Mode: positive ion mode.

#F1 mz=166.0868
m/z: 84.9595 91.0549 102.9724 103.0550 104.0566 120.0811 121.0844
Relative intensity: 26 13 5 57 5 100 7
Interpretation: [M+H]+ of C9H11NO2: Phenylalanine, NC(Cc1ccccc1)C(=O)O. Class: Carboxylic acids and derivatives. (p = 0.92). Retention time: 0.5 min.
Annotated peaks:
- 91.0549 C7H7+ benzyl/tropylium
- 103.0550 C8H7+
- 120.0811 C8H10N+ phenylalanine immonium
Chance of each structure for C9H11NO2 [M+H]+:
- 92% Phenylalanine, NC(Cc1ccccc1)C(=O)O
- 8% something else

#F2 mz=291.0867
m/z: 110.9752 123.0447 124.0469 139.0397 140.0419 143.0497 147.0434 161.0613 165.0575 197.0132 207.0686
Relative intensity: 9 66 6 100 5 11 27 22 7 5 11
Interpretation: Neutral formula C15H14O6 ([M+H]+); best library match epicatechin, SMILES Oc1cc(O)c2c(c1)OC(c1ccc(O)c(O)c1)C(O)C2. Alternative with the same formula: 3`,4,4`,5,7-Pentahydroxyflavan (Oc1cc(O)c2c(c1)OC(c1ccc(O)c(O)c1)CC2O). Compound class: Phenylpropanoids and polyketides / Flavonoids. Retention time: 1.8 min.
Annotated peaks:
- 123.0447 C7H7O2+
- 139.0397 C7H7O3+
- 143.0497 C10H7O+
- 147.0434 C9H7O2+
- 161.0613 C10H9O2+

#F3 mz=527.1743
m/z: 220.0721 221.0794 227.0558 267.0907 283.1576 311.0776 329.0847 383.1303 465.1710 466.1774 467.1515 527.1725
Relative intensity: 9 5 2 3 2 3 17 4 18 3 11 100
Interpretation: Likely formula C22H32O13 ([M+Na]+, ion C22H32NaO13+). Class: Saccharolipids. (p = 0.97). Retention time: 2.8 min.
Annotated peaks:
- 227.0558 C10H11O6+
- 283.1576 C15H23O5+
- 465.1710 C21H30NaO10+
- 467.1515 C20H28NaO11+
- 527.1725 precursor
Chance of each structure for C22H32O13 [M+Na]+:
- 10% COc1cc(CCO)cc(OC)c1OC1OC(COC(=O)CC(C)(O)CC(=O)O)C(O)C(O)C1O (in silico)
- 4% COc1cc(CC(O)CO)ccc1OC1OC(COC(=O)CC(C)(O)CC(=O)O)C(O)C(O)C1O (in silico)
- 86% something else

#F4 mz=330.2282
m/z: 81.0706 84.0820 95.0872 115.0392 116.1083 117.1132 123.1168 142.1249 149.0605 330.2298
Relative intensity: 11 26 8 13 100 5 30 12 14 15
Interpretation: Likely formula C17H31NO5 ([M+H]+, ion C17H32NO5+). Class: Fatty Acyls. (p = 0.95). Retention time: 3.0 min.
Annotated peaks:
- 81.0706 C6H9+
- 84.0820 C5H10N+
- 95.0872 C7H11+
- 115.0392 C5H7O3+
- 116.1083 C6H14NO+
- 123.1168 C9H15+
- 149.0605 C9H9O2+
- 330.2298 precursor
Chance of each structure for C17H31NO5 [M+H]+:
- 9% COCCN1C(C)(C)CC(OC(=O)CCCC(=O)O)CC1(C)C (in silico)
- 6% COCCN1C(C)(C)CC(OC(=O)CCC(=O)OC)CC1(C)C (in silico)
- 85% something else

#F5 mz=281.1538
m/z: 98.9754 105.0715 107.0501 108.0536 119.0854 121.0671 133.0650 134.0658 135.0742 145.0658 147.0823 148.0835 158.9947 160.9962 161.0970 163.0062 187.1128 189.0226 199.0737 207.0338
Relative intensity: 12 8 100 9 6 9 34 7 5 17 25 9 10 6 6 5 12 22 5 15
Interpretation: Composition C19H21O2+; not identified further. (p = 0.99). Retention time: 3.6 min.
Annotated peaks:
- 105.0715 C8H9+
- 107.0501 C7H7O+
- 119.0854 C9H11+
- 133.0650 C9H9O+
- 145.0658 C10H9O+
- 147.0823 C10H11O+
- 161.0970 C11H13O+
- 187.1128 C13H15O+
- 199.0737 C13H11O2+
Chance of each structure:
- 7% 4-[7-(4-hydroxyphenyl)hepta-1,6-dienyl]phenol, Oc1ccc(C=CCCCC=Cc2ccc(O)cc2)cc1 as [M+H]+
- 5% 1,7-bis(4-hydroxyphenyl)-(6E)-6-hepten-3-ol, Oc1ccc(C=CCCC(O)CCc2ccc(O)cc2)cc1 as [M+H-H2O]+
- 88% something else

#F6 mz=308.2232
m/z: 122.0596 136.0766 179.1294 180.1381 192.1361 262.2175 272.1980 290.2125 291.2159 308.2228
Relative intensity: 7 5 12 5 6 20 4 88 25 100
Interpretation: Likely formula C18H29NO3 ([M+H]+, ion C18H30NO3+). Class: Pyridines and derivatives. (p = 0.99). Retention time: 4.2 min.
Annotated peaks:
- 122.0596 C7H8NO+
- 136.0766 C8H10NO+
- 180.1381 C11H18NO+
- 262.2175 C17H28NO+
- 290.2125 C18H28NO2+
- 308.2228 precursor

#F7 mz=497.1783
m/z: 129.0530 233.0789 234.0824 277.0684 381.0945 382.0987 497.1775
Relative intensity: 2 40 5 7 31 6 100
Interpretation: Likely formula C25H30O9 ([M+Na]+, ion C25H30NaO9+). Class: Benzene and substituted derivatives. (p = 0.92). Retention time: 5.6 min.
Annotated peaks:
- 381.0945 C19H18NaO7+
- 497.1775 precursor

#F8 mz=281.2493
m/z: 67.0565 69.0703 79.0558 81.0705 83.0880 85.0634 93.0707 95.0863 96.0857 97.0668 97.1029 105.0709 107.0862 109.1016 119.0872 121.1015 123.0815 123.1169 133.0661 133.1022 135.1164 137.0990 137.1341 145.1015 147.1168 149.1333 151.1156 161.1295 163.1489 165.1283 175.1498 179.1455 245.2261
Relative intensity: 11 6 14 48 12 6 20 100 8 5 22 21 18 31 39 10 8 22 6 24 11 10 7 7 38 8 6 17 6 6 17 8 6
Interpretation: Composition C18H33O2+; not identified further. Class: Fatty Acyls. (p = 1.00). Retention time: 6.0 min.
Annotated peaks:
- 69.0703 C5H9+
- 79.0558 C6H7+
- 81.0705 C6H9+
- 85.0634 C5H9O+
- 93.0707 C7H9+
- 95.0863 C7H11+
- 97.0668 C6H9O+
- 97.1029 C7H13+
- 105.0709 C8H9+
- 107.0862 C8H11+
- 109.1016 C8H13+
- 119.0872 C9H11+
- 121.1015 C9H13+
- 123.0815 C8H11O+
- 123.1169 C9H15+
- 133.1022 C10H13+
- 135.1164 C10H15+
- 137.1341 C10H17+
- 145.1015 C11H13+
- 147.1168 C11H15+
- 149.1333 C11H17+
- 163.1489 C12H19+
- 165.1283 C11H17O+
- 179.1455 C12H19O+
- 245.2261 C18H29+

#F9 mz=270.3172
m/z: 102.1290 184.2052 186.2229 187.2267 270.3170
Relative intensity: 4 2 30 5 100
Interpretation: Composition C18H40N+; not identified further. Class: Organonitrogen compounds. (p = 1.00). Retention time: 6.0 min.
Annotated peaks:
- 102.1290 C6H16N+
- 184.2052 C12H26N+
- 186.2229 C12H28N+
- 270.3170 precursor

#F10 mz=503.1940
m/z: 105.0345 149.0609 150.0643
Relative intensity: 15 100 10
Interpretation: Composition C26H31O10+; not identified further. Class: Benzene and substituted derivatives. (p = 0.99). Retention time: 6.1 min.
Annotated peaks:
- 105.0345 C7H5O+
- 149.0609 C9H9O2+

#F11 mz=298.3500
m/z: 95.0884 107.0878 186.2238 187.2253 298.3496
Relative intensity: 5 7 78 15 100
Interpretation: Composition C20H44N+; not identified further. Class: Organonitrogen compounds. (p = 0.99). Retention time: 6.4 min.
Annotated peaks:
- 186.2238 C12H28N+
- 298.3496 precursor

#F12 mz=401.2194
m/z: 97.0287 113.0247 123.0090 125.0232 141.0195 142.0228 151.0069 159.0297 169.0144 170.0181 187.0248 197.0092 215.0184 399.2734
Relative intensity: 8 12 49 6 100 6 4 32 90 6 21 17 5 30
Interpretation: Likely formula C20H32O8 ([M+H]+, ion C20H33O8+). Class: Carboxylic acids and derivatives. (p = 0.90). Retention time: 6.9 min.
Annotated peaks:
- 97.0287 C5H5O2+
- 113.0247 C5H5O3+
- 125.0232 C6H5O3+
- 141.0195 C6H5O4+
- 159.0297 C6H7O5+
- 169.0144 C7H5O5+
- 187.0248 C7H7O6+
- 197.0092 C8H5O6+
- 215.0184 C8H7O7+

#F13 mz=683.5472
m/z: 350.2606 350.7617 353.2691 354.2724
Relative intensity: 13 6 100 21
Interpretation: Composition C38H76NaO8+; not identified further. (p = 0.99). Retention time: 7.8 min.

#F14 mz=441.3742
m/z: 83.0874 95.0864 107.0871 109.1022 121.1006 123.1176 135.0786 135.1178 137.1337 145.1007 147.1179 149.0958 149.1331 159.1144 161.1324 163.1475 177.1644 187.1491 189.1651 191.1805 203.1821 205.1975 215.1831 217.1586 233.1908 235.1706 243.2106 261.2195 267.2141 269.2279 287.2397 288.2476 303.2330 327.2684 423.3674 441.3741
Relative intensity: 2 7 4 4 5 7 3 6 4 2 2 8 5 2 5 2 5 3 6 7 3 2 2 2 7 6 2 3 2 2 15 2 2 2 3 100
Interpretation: C30H48O2, [M+H]+: 11-oxo-alpha-amyrin or an isomer (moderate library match). C12(C)CCC(C)C(C)C1C1=CC(=O)C3C4(C)CCC(O)C(C)(C)C4CCC3(C)C1(C)CC2. (Prenol lipids). Retention time: 8.8 min.
Annotated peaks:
- 83.0874 C6H11+
- 95.0864 C7H11+
- 107.0871 C8H11+
- 109.1022 C8H13+
- 121.1006 C9H13+
- 123.1176 C9H15+
- 135.1178 C10H15+
- 137.1337 C10H17+
- 147.1179 C11H15+
- 149.0958 C10H13O+
- 149.1331 C11H17+
- 161.1324 C12H17+
- 163.1475 C12H19+
- 177.1644 C13H21+
- 187.1491 C14H19+
- 189.1651 C14H21+
- 191.1805 C14H23+
- 233.1908 C16H25O+
- 235.1706 C15H23O2+
- 269.2279 C20H29+
- 287.2397 C20H31O+
- 423.3674 C30H47O+
- 441.3741 precursor

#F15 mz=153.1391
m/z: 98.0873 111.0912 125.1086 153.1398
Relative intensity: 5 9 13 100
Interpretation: Composition C9H17N2+; not identified further. Class: Azepanes. (p = 1.00). Retention time: 11.6 min.
Annotated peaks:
- 111.0912 C6H11N2+
- 125.1086 C7H13N2+
- 153.1398 precursor

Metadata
Organism: Homo sapiens
MS platform: maXis
Study design: Pregnant participants took a probiotic supplement intended to promote a vaginal microbiome associated with lower risk of spontaneous preterm birth. Vaginal swabs, rectal swabs and urine were collected before and after supplementation and profiled by untargeted LC-MS/MS.
Treatment: after probiotic supplement
Method: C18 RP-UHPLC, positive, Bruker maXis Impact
Clinical group: pregnant
Material: rectal swab
Dataset: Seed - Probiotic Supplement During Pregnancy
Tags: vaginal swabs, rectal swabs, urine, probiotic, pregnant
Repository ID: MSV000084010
